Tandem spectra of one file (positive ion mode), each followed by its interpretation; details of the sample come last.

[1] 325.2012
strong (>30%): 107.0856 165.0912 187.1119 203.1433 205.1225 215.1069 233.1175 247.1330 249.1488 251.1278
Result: Ion formula C18H29O5+; adduct and structure open. Confidence 0.99. It comes off at 8.2 min.
Assigned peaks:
- 107.0856 = C8H11+
- 165.0912 = C10H13O2+ (C8H16O3 lost)
- 203.1433 = C14H19O+ (C4H10O4 lost)
- 205.1225 = C13H17O2+ (C5H12O3 lost)
- 247.1330 = C15H19O3+ (C3H10O2 lost)
- 249.1488 = C15H21O3+ (C3H8O2 lost)
- 251.1278 = C14H19O4+ (C4H10O lost)

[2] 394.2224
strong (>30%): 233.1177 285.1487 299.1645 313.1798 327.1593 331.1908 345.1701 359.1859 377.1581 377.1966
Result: C21H32NO6+; most likely C21H28O6 as [M+NH4]+. No structure assigned. Confidence 0.96. It comes off at 8.2 min.
Assigned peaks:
- 233.1177 = C14H17O3+ (C7H15NO3 lost)
- 285.1487 = C18H21O3+ (C3H11NO3 lost)
- 299.1645 = C19H23O3+ (C2H9NO3 lost)
- 313.1798 = C20H25O3+ (CH7NO3 lost)
- 327.1593 = C20H23O4+ (CH9NO2 lost)
- 331.1908 = C20H27O4+ (CH5NO2 lost)
- 345.1701 = C20H25O5+ (CH7NO lost)
- 359.1859 = C21H27O5+ (H2O + NH3 lost)
- 377.1966 = C21H29O6+ (NH3 lost)

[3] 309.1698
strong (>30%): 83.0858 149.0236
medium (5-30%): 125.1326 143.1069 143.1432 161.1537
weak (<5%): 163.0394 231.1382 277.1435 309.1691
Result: Ion formula C17H25O5+; adduct and structure open. Confidence 1.00. It comes off at 8.3 min.
Assigned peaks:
- 83.0858 = C6H11+
- 125.1326 = C9H17+ (C8H8O5 lost)
- 143.1069 = C8H15O2+ (C9H10O3 lost)
- 143.1432 = C9H19O+ (C8H6O4 lost)
- 149.0236 = C8H5O3+ (C9H20O2 lost)
- 161.1537 = C9H21O2+ (C8H4O3 lost)
- 163.0394 = C9H7O3+ (C8H18O2 lost)
- 231.1382 = C15H19O2+ (C2H6O3 lost)
- 277.1435 = C16H21O4+ (CH4O lost)
- 309.1691 = C17H25O5+ (precursor)

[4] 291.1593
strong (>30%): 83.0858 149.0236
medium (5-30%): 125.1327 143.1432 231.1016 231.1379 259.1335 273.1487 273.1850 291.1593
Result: Ion formula C17H23O4+; adduct and structure open. Confidence 1.00. It comes off at 8.3 min.
Assigned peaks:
- 83.0858 = C6H11+
- 125.1327 = C9H17+ (C8H6O4 lost)
- 143.1432 = C9H19O+ (C8H4O3 lost)
- 149.0236 = C8H5O3+ (C9H18O lost)
- 231.1016 = C14H15O3+ (C3H8O lost)
- 231.1379 = C15H19O2+ (C2H4O2 lost)
- 259.1335 = C16H19O3+ (CH4O lost)
- 273.1487 = C17H21O3+ (H2O lost)
- 291.1593 = C17H23O4+ (precursor)

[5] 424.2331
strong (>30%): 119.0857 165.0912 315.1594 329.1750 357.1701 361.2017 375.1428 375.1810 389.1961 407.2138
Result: C22H34NO7+; most likely C22H30O7 as [M+NH4]+. No structure assigned. Confidence 0.95. It comes off at 8.3 min.
Assigned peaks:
- 119.0857 = C9H11+
- 165.0912 = C10H13O2+
- 315.1594 = C19H23O4+ (C3H11NO3 lost)
- 329.1750 = C20H25O4+ (C2H9NO3 lost)
- 357.1701 = C21H25O5+ (CH9NO2 lost)
- 361.2017 = C21H29O5+ (CH5NO2 lost)
- 375.1810 = C21H27O6+ (CH7NO lost)
- 389.1961 = C22H29O6+ (H2O + NH3 lost)

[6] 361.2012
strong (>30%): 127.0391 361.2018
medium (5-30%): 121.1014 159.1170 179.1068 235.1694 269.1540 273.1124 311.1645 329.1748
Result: Ion formula C21H29O5+; adduct and structure open. Confidence 1.00. It comes off at 8.4 min.
Assigned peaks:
- 121.1014 = C9H13+
- 127.0391 = C6H7O3+
- 159.1170 = C12H15+
- 179.1068 = C11H15O2+ (C10H14O3 lost)
- 235.1694 = C15H23O2+ (C6H6O3 lost)
- 269.1540 = C18H21O2+ (C3H8O3 lost)
- 273.1124 = C16H17O4+ (C5H12O lost)
- 311.1645 = C20H23O3+ (CH6O2 lost)
- 329.1748 = C20H25O4+ (CH4O lost)
- 361.2018 = C21H29O5+ (precursor)

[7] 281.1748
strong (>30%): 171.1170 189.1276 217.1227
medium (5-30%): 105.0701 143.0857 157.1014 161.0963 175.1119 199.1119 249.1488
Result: C16H25O4+; most likely C16H24O4 as [M+H]+. No structure assigned. Confidence 0.97. It comes off at 8.4 min.
Assigned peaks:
- 105.0701 = C8H9+ (C8H16O4 lost)
- 143.0857 = C11H11+ (C5H14O4 lost)
- 161.0963 = C11H13O+ (C5H12O3 lost)
- 171.1170 = C13H15+ (C3H10O4 lost)
- 175.1119 = C12H15O+ (C4H10O3 lost)
- 189.1276 = C13H17O+ (C3H8O3 lost)
- 199.1119 = C14H15O+ (C2H10O3 lost)
- 217.1227 = C14H17O2+ (C2H8O2 lost)
- 249.1488 = C15H21O3+ (CH4O lost)

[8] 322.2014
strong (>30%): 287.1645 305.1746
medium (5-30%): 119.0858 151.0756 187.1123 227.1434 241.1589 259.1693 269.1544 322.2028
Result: C18H28NO4+; most likely C18H24O4 as [M+NH4]+. No structure assigned. Confidence 0.96. It comes off at 8.4 min.
Assigned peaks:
- 119.0858 = C9H11+
- 151.0756 = C9H11O2+ (C9H17NO2 lost)
- 187.1123 = C13H15O+ (C5H13NO3 lost)
- 227.1434 = C16H19O+ (C2H9NO3 lost)
- 241.1589 = C17H21O+ (CH7NO3 lost)
- 259.1693 = C17H23O2+ (CH5NO2 lost)
- 269.1544 = C18H21O2+ (2 H2O + NH3 lost)
- 287.1645 = C18H23O3+ (H2O + NH3 lost)
- 305.1746 = C18H25O4+ (NH3 lost)
- 322.2028 = C18H28NO4+ (precursor)
Structure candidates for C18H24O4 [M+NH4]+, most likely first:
- CC1=CC(=O)C(C)(CCC(=O)O)C2C3CC4CC12CC4(C)O3, p=0.14
- CC(C=CC1(O)C(C)=C(C2CC2)C(=O)CC1(C)C)=CC(=O)O, p=0.13
- C=CCC1=C(C)C(O)(C=CC(C)=CC(=O)O)C(C)(C)CC1=O, p=0.06
- CC12CCC34CC3(CC(=O)O)C(=O)CCC4C1(C)CCC2=O, p=0.06
- not listed, p=0.61

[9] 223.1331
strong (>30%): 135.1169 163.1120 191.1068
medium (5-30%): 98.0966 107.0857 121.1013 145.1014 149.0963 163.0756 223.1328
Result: Ion formula C13H19O3+; adduct and structure open. Confidence 1.00. It comes off at 8.4 min.
Assigned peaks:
- 107.0857 = C8H11+ (C5H8O3 lost)
- 121.1013 = C9H13+ (C4H6O3 lost)
- 135.1169 = C10H15+ (C3H4O3 lost)
- 145.1014 = C11H13+ (C2H6O3 lost)
- 149.0963 = C10H13O+ (C3H6O2 lost)
- 163.0756 = C10H11O2+ (C3H8O lost)
- 163.1120 = C11H15O+ (C2H4O2 lost)
- 191.1068 = C12H15O2+ (CH4O lost)
- 223.1328 = C13H19O3+ (precursor)

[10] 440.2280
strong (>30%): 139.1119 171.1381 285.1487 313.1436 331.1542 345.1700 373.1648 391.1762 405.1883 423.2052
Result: C22H34NO8+; most likely C22H30O8 as [M+NH4]+. No structure assigned. Confidence 0.92. It comes off at 8.4 min.
Assigned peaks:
- 139.1119 = C9H15O+
- 171.1381 = C10H19O2+
- 313.1436 = C19H21O4+ (C3H13NO4 lost)
- 331.1542 = C19H23O5+ (C3H11NO3 lost)
- 345.1700 = C20H25O5+ (C2H9NO3 lost)
- 373.1648 = C21H25O6+ (CH9NO2 lost)
- 391.1762 = C21H27O7+ (CH7NO lost)

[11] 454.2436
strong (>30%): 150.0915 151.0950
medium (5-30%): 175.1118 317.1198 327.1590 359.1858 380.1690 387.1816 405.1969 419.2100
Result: Ion formula C23H36NO8+; adduct and structure open. Confidence 0.98. It comes off at 8.4 min.
Assigned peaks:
- 150.0915 = C9H12NO+
- 175.1118 = C12H15O+
- 327.1590 = C20H23O4+ (C3H13NO4 lost)
- 359.1858 = C21H27O5+ (C2H9NO3 lost)
- 387.1816 = C22H27O6+ (CH9NO2 lost)

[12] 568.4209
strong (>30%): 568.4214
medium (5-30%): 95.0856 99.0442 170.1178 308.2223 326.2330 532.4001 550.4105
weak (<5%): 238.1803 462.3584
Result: Ion formula C32H58NO7+; adduct and structure open. Confidence 0.99. It comes off at 8.4 min.
Assigned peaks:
- 95.0856 = C7H11+
- 99.0442 = C5H7O2+
- 170.1178 = C9H16NO2+
- 238.1803 = C14H24NO2+
- 308.2223 = C18H30NO3+
- 326.2330 = C18H32NO4+
- 462.3584 = C28H48NO4+ (C4H10O3 lost)
- 532.4001 = C32H54NO5+ (2 H2O lost)
- 550.4105 = C32H56NO6+ (H2O lost)
- 568.4214 = C32H58NO7+ (precursor)

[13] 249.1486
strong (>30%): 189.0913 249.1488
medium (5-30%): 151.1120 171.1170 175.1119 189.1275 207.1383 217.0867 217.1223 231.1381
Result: Ion formula C15H21O3+; adduct and structure open. Confidence 1.00. It comes off at 8.4 min.
Assigned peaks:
- 151.1120 = C10H15O+ (C5H6O2 lost)
- 171.1170 = C13H15+ (C2H6O3 lost)
- 175.1119 = C12H15O+ (C3H6O2 lost)
- 189.0913 = C12H13O2+ (C3H8O lost)
- 189.1275 = C13H17O+ (C2H4O2 lost)
- 207.1383 = C13H19O2+ (C2H2O lost)
- 217.1223 = C14H17O2+ (CH4O lost)
- 231.1381 = C15H19O2+ (H2O lost)
- 249.1488 = C15H21O3+ (precursor)

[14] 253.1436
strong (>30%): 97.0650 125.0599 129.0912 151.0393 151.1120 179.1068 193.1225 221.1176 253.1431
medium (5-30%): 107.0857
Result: Ion formula C14H21O4+; adduct and structure open. Confidence 1.00. It comes off at 8.5 min.
Assigned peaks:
- 97.0650 = C6H9O+ (C8H12O3 lost)
- 107.0857 = C8H11+ (C6H10O4 lost)
- 125.0599 = C7H9O2+ (C7H12O2 lost)
- 129.0912 = C7H13O2+ (C7H8O2 lost)
- 151.0393 = C8H7O3+ (C6H14O lost)
- 151.1120 = C10H15O+ (C4H6O3 lost)
- 179.1068 = C11H15O2+ (C3H6O2 lost)
- 193.1225 = C12H17O2+ (C2H4O2 lost)
- 221.1176 = C13H17O3+ (CH4O lost)
- 253.1431 = C14H21O4+ (precursor)

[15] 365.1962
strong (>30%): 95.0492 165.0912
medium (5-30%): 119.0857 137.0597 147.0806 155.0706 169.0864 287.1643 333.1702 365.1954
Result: Ion formula C20H29O6+; adduct and structure open. Confidence 1.00. It comes off at 8.5 min.
Assigned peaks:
- 95.0492 = C6H7O+
- 119.0857 = C9H11+
- 137.0597 = C8H9O2+
- 147.0806 = C10H11O+
- 155.0706 = C8H11O3+
- 165.0912 = C10H13O2+
- 169.0864 = C9H13O3+ (C11H16O3 lost)
- 287.1643 = C18H23O3+ (C2H6O3 lost)
- 333.1702 = C19H25O5+ (CH4O lost)
- 365.1954 = C20H29O6+ (precursor)

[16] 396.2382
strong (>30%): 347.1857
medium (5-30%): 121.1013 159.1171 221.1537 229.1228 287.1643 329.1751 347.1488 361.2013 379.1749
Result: C21H34NO6+; most likely C21H30O6 as [M+NH4]+. No structure assigned. Confidence 0.97. It comes off at 8.5 min.
Assigned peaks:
- 121.1013 = C9H13+
- 159.1171 = C12H15+
- 221.1537 = C14H21O2+ (C7H13NO4 lost)
- 287.1643 = C18H23O3+ (C3H11NO3 lost)
- 329.1751 = C20H25O4+ (CH9NO2 lost)
- 347.1857 = C20H27O5+ (CH7NO lost)
- 361.2013 = C21H29O5+ (H2O + NH3 lost)

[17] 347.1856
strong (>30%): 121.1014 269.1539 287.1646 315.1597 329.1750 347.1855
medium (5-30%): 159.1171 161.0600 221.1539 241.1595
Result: Ion formula C20H27O5+; adduct and structure open. Confidence 1.00. It comes off at 8.5 min.
Assigned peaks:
- 121.1014 = C9H13+
- 159.1171 = C12H15+ (C8H12O5 lost)
- 161.0600 = C10H9O2+ (C10H18O3 lost)
- 221.1539 = C14H21O2+ (C6H6O3 lost)
- 241.1595 = C17H21O+ (C3H6O4 lost)
- 269.1539 = C18H21O2+ (C2H6O3 lost)
- 287.1646 = C18H23O3+ (C2H4O2 lost)
- 315.1597 = C19H23O4+ (CH4O lost)
- 329.1750 = C20H25O4+ (H2O lost)
- 347.1855 = C20H27O5+ (precursor)

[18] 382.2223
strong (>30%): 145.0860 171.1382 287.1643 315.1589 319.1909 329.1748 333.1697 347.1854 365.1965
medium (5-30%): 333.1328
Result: C20H32NO6+; most likely C20H28O6 as [M+NH4]+. No structure assigned. Confidence 0.95. It comes off at 8.5 min.
Assigned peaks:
- 145.0860 = C7H13O3+
- 171.1382 = C10H19O2+
- 287.1643 = C18H23O3+ (C2H9NO3 lost)
- 315.1589 = C19H23O4+ (CH9NO2 lost)
- 319.1909 = C19H27O4+ (CH5NO2 lost)
- 329.1748 = C20H25O4+ (2 H2O + NH3 lost)
- 333.1697 = C19H25O5+ (CH7NO lost)
- 347.1854 = C20H27O5+ (H2O + NH3 lost)
- 365.1965 = C20H29O6+ (NH3 lost)

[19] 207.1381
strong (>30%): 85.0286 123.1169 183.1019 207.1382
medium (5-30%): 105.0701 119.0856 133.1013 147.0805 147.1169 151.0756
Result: Ion formula C13H19O2+; adduct and structure open. Confidence 1.00. It comes off at 8.5 min.
Assigned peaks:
- 85.0286 = C4H5O2+ (C9H14 lost)
- 105.0701 = C8H9+ (C5H10O2 lost)
- 119.0856 = C9H11+ (C4H8O2 lost)
- 123.1169 = C9H15+ (C4H4O2 lost)
- 133.1013 = C10H13+ (C3H6O2 lost)
- 147.0805 = C10H11O+ (C3H8O lost)
- 147.1169 = C11H15+ (C2H4O2 lost)
- 151.0756 = C9H11O2+ (C4H8 lost)
- 207.1382 = C13H19O2+ (precursor)

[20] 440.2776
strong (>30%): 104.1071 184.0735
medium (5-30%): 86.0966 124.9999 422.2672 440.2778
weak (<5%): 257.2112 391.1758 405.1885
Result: LPC 12:0, C20H42NO7P, [M+H]+; lysophosphatidylcholine by its class-specific fragments. It comes off at 8.6 min.
Assigned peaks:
- 86.0966 = C5H12N+
- 104.1071 = C5H14NO+
- 124.9999 = C2H6O4P+
- 184.0735 = C5H15NO4P+
- 257.2112 = C15H29O3+ (C5H14NO4P lost)
- 422.2672 = C20H41NO6P+ (H2O lost)
- 440.2778 = C20H43NO7P+ (precursor)

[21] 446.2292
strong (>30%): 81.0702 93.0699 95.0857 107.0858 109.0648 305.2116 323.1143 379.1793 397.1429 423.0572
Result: Fragments are those of a lysophosphatidylethanolamine. Mass fits LPE 16:4, C21H36NO7P, as [M+H]+. It comes off at 8.6 min.
Assigned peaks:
- 81.0702 = C6H9+
- 93.0699 = C7H9+
- 95.0857 = C7H11+
- 107.0858 = C8H11+
- 109.0648 = C7H9O+
- 305.2116 = C19H29O3+ (C2H8NO4P lost)

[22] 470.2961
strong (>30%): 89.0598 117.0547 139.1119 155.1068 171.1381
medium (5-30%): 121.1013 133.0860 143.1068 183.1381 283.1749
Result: C21H44NO10+; most likely C21H40O10 as [M+NH4]+. No structure assigned. Confidence 0.96. It comes off at 8.6 min.
Assigned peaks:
- 89.0598 = C4H9O2+
- 117.0547 = C5H9O3+
- 121.1013 = C9H13+
- 133.0860 = C6H13O3+
- 139.1119 = C9H15O+
- 143.1068 = C8H15O2+
- 155.1068 = C9H15O2+
- 171.1381 = C10H19O2+
- 183.1381 = C11H19O2+
- 283.1749 = C12H27O7+ (C9H17NO3 lost)

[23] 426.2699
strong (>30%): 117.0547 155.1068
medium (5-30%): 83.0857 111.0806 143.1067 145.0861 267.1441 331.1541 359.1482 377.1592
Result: C19H40NO9+; most likely C19H36O9 as [M+NH4]+. No structure assigned. Confidence 0.94. It comes off at 8.6 min.
Assigned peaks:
- 83.0857 = C6H11+
- 111.0806 = C7H11O+
- 117.0547 = C5H9O3+
- 143.1067 = C8H15O2+
- 145.0861 = C7H13O3+
- 155.1068 = C9H15O2+
- 267.1441 = C11H23O7+ (C8H17NO2 lost)

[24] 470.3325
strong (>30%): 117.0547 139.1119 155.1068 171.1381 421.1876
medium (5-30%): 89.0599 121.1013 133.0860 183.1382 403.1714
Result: C22H48NO9+; most likely C22H44O9 as [M+NH4]+. No structure assigned. Confidence 0.94. It comes off at 8.6 min.
Assigned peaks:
- 89.0599 = C4H9O2+
- 117.0547 = C5H9O3+
- 121.1013 = C9H13+
- 133.0860 = C6H13O3+
- 139.1119 = C9H15O+
- 155.1068 = C9H15O2+
- 171.1381 = C10H19O2+
- 183.1382 = C11H19O2+

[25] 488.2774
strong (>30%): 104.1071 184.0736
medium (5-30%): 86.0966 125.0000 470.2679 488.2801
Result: Lipid: LPC 16:4 (C24H42NO7P, [M+H]+). It comes off at 8.6 min.
Assigned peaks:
- 86.0966 = C5H12N+
- 104.1071 = C5H14NO+
- 125.0000 = C2H6O4P+
- 184.0736 = C5H15NO4P+
- 470.2679 = C24H41NO6P+ (H2O lost)
- 488.2801 = C24H43NO7P+ (precursor)

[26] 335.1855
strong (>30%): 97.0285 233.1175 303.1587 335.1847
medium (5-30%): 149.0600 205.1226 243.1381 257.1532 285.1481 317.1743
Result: Ion formula C19H27O5+; adduct and structure open. Confidence 1.00. It comes off at 8.6 min.
Assigned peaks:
- 97.0285 = C5H5O2+
- 149.0600 = C9H9O2+ (C10H18O3 lost)
- 205.1226 = C13H17O2+ (C6H10O3 lost)
- 233.1175 = C14H17O3+ (C5H10O2 lost)
- 243.1381 = C16H19O2+ (C3H8O3 lost)
- 257.1532 = C17H21O2+ (C2H6O3 lost)
- 285.1481 = C18H21O3+ (CH6O2 lost)
- 303.1587 = C18H23O4+ (CH4O lost)
- 317.1743 = C19H25O4+ (H2O lost)
- 335.1847 = C19H27O5+ (precursor)

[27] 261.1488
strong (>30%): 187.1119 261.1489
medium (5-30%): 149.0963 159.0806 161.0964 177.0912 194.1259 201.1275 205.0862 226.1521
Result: Ion formula C16H21O3+; adduct and structure open. Confidence 1.00. It comes off at 8.7 min.
Assigned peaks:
- 149.0963 = C10H13O+ (C6H8O2 lost)
- 159.0806 = C11H11O+ (C5H10O2 lost)
- 161.0964 = C11H13O+ (C5H8O2 lost)
- 177.0912 = C11H13O2+ (C5H8O lost)
- 187.1119 = C13H15O+ (C3H6O2 lost)
- 201.1275 = C14H17O+ (C2H4O2 lost)
- 205.0862 = C12H13O3+ (C4H8 lost)
- 261.1489 = C16H21O3+ (precursor)

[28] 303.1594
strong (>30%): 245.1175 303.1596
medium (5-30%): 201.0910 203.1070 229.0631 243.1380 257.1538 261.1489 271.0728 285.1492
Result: Ion formula C18H23O4+; adduct and structure open. Confidence 1.00. It comes off at 8.7 min.
Assigned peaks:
- 201.0910 = C13H13O2+ (C5H10O2 lost)
- 203.1070 = C13H15O2+ (C5H8O2 lost)
- 243.1380 = C16H19O2+ (C2H4O2 lost)
- 245.1175 = C15H17O3+ (C3H6O lost)
- 257.1538 = C17H21O2+ (CH2O2 lost)
- 261.1489 = C16H21O3+ (C2H2O lost)
- 285.1492 = C18H21O3+ (H2O lost)
- 303.1596 = C18H23O4+ (precursor)

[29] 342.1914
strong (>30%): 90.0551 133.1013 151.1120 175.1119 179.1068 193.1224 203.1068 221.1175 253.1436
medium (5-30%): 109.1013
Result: Ion formula C17H28NO6+; adduct and structure open. Confidence 0.97. It comes off at 8.7 min.
Assigned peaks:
- 90.0551 = C3H8NO2+
- 109.1013 = C8H13+
- 133.1013 = C10H13+
- 151.1120 = C10H15O+ (C7H13NO5 lost)
- 175.1119 = C12H15O+ (C5H13NO5 lost)
- 179.1068 = C11H15O2+ (C6H13NO4 lost)
- 193.1224 = C12H17O2+ (C5H11NO4 lost)
- 221.1175 = C13H17O3+ (C4H11NO3 lost)
- 253.1436 = C14H21O4+ (C3H7NO2 lost)

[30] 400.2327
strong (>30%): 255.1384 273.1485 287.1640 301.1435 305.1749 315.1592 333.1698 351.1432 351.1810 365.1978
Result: C20H34NO7+; most likely C20H30O7 as [M+NH4]+. No structure assigned. Confidence 0.98. It comes off at 8.7 min.
Assigned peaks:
- 255.1384 = C17H19O2+ (C3H15NO5 lost)
- 273.1485 = C17H21O3+ (C3H13NO4 lost)
- 287.1640 = C18H23O3+ (C2H11NO4 lost)
- 301.1435 = C18H21O4+ (C2H13NO3 lost)
- 305.1749 = C18H25O4+ (C2H9NO3 lost)
- 315.1592 = C19H23O4+ (CH11NO3 lost)
- 333.1698 = C19H25O5+ (CH9NO2 lost)
- 351.1810 = C19H27O6+ (CH7NO lost)

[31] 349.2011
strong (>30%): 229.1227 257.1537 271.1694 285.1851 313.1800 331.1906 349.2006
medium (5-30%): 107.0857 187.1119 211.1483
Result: Ion formula C20H29O5+; adduct and structure open. Confidence 1.00. It comes off at 8.7 min.
Assigned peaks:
- 107.0857 = C8H11+
- 187.1119 = C13H15O+ (C7H14O4 lost)
- 211.1483 = C16H19+ (C4H10O5 lost)
- 229.1227 = C15H17O2+ (C5H12O3 lost)
- 257.1537 = C17H21O2+ (C3H8O3 lost)
- 271.1694 = C18H23O2+ (C2H6O3 lost)
- 285.1851 = C19H25O2+ (CH2O2 + H2O lost)
- 313.1800 = C20H25O3+ (2 H2O lost)
- 331.1906 = C20H27O4+ (H2O lost)
- 349.2006 = C20H29O5+ (precursor)

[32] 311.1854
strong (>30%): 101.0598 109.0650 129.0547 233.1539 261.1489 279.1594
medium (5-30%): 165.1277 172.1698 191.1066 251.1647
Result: Ion formula C17H27O5+; adduct and structure open. Confidence 0.91. It comes off at 8.8 min.
Assigned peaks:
- 101.0598 = C5H9O2+
- 109.0650 = C7H9O+
- 129.0547 = C6H9O3+ (C11H18O2 lost)
- 165.1277 = C11H17O+ (C6H10O4 lost)
- 191.1066 = C12H15O2+ (C5H12O3 lost)
- 233.1539 = C15H21O2+ (C2H6O3 lost)
- 251.1647 = C15H23O3+ (C2H4O2 lost)
- 261.1489 = C16H21O3+ (CH6O2 lost)
- 279.1594 = C16H23O4+ (CH4O lost)

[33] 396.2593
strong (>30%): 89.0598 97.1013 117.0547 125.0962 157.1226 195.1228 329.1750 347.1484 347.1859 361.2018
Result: C18H38NO8+; most likely C18H34O8 as [M+NH4]+. No structure assigned. Confidence 0.95. It comes off at 8.8 min.
Assigned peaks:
- 89.0598 = C4H9O2+
- 97.1013 = C7H13+
- 117.0547 = C5H9O3+
- 125.0962 = C8H13O+
- 157.1226 = C9H17O2+
- 195.1228 = C8H19O5+

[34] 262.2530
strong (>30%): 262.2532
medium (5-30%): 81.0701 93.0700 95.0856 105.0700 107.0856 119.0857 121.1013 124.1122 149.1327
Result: Ion formula C18H32N+; adduct and structure open. Confidence 1.00. It comes off at 8.8 min.
Assigned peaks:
- 81.0701 = C6H9+ (C12H23N lost)
- 93.0700 = C7H9+ (C11H23N lost)
- 95.0856 = C7H11+ (C11H21N lost)
- 105.0700 = C8H9+ (C10H23N lost)
- 107.0856 = C8H11+ (C10H21N lost)
- 119.0857 = C9H11+ (C9H21N lost)
- 121.1013 = C9H13+ (C9H19N lost)
- 124.1122 = C8H14N+ (C10H18 lost)
- 149.1327 = C11H17+ (C7H15N lost)
- 262.2532 = C18H32N+ (precursor)

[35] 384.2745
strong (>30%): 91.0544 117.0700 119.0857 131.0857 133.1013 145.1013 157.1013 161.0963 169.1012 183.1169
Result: Ion formula C21H38NO5+; adduct and structure open. Confidence 0.99. It comes off at 8.8 min.
Assigned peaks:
- 91.0544 = C7H7+
- 117.0700 = C9H9+
- 119.0857 = C9H11+
- 131.0857 = C10H11+
- 133.1013 = C10H13+
- 145.1013 = C11H13+
- 157.1013 = C12H13+
- 161.0963 = C11H13O+
- 169.1012 = C13H13+
- 183.1169 = C14H15+

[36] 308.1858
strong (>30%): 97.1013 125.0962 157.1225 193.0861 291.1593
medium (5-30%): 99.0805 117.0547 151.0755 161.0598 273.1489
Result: C17H26NO4+; most likely C17H22O4 as [M+NH4]+. No structure assigned. Confidence 0.90. It comes off at 8.8 min.
Assigned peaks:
- 97.1013 = C7H13+
- 99.0805 = C6H11O+
- 117.0547 = C5H9O3+ (C12H17NO lost)
- 125.0962 = C8H13O+ (C9H13NO3 lost)
- 151.0755 = C9H11O2+ (C8H15NO2 lost)
- 157.1225 = C9H17O2+ (C8H9NO2 lost)
- 161.0598 = C10H9O2+ (C7H17NO2 lost)
- 193.0861 = C11H13O3+ (C6H13NO lost)
- 273.1489 = C17H21O3+ (H2O + NH3 lost)
- 291.1593 = C17H23O4+ (NH3 lost)

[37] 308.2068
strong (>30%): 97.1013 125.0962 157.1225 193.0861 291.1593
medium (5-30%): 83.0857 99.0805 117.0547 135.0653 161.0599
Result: C14H30NO6+; most likely C14H26O6 as [M+NH4]+. No structure assigned. Confidence 0.98. It comes off at 8.8 min.
Assigned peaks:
- 83.0857 = C6H11+
- 97.1013 = C7H13+
- 99.0805 = C6H11O+
- 117.0547 = C5H9O3+ (C9H21NO3 lost)
- 125.0962 = C8H13O+ (C6H17NO5 lost)
- 135.0653 = C5H11O4+ (C9H19NO2 lost)
- 157.1225 = C9H17O2+ (C5H13NO4 lost)
- 161.0599 = C10H9O2+ (C4H21NO4 lost)

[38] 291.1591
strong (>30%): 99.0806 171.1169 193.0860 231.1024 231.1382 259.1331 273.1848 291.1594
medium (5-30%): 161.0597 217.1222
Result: Ion formula C17H23O4+; adduct and structure open. Confidence 1.00. It comes off at 8.8 min.
Assigned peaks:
- 99.0806 = C6H11O+ (C11H12O3 lost)
- 161.0597 = C10H9O2+ (C7H14O2 lost)
- 171.1169 = C13H15+ (C4H8O4 lost)
- 193.0860 = C11H13O3+ (C6H10O lost)
- 217.1222 = C14H17O2+ (C3H6O2 lost)
- 231.1024 = C14H15O3+ (C3H8O lost)
- 231.1382 = C15H19O2+ (C2H4O2 lost)
- 259.1331 = C16H19O3+ (CH4O lost)
- 291.1594 = C17H23O4+ (precursor)

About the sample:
Source given for the study: Ocean Environmental Samples
MS platform: Q Exactive
Method: Q Exactive
Title: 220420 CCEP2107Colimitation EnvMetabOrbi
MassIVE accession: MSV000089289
